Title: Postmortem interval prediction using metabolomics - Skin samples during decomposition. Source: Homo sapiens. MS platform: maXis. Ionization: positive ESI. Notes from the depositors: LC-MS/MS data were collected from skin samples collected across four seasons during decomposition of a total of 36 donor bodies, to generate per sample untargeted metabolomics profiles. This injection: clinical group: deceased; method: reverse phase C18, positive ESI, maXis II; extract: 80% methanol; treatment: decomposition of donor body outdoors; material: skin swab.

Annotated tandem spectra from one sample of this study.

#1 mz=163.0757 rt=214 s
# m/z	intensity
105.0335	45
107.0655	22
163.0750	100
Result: Composition C10H11O2+; not identified further.
Ranked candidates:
- Benzoylacetone, CC(=O)CC(=O)c1ccccc1 as [M+H]+ (8%)
- Allyl benzoate, C=CCOC(=O)c1ccccc1 as [M+H]+ (8%)
- 3-hydroxypropyl benzoate, O=C(OCCCO)c1ccccc1 as [M+H-H2O]+ (4%)
- none of these (80%)
Fragment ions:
- m/z 163.0750 C10H11O2+ precursor
- m/z 105.0335 C7H5O+ loss of C3H6O

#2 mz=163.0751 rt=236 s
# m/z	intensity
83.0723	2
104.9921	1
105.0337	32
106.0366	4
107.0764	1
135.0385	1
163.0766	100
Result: Composition C10H11O2+; not identified further. Possibly formed in the source.
Fragment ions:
- m/z 163.0766 C10H11O2+ precursor
- m/z 105.0337 C7H5O+ loss of C3H6O

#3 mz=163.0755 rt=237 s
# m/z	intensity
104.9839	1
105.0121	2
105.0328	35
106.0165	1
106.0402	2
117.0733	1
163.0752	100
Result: Composition C10H11O2+; not identified further. Possibly formed in the source.
Fragment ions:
- m/z 163.0752 C10H11O2+ precursor
- m/z 105.0328 C7H5O+ loss of C3H6O
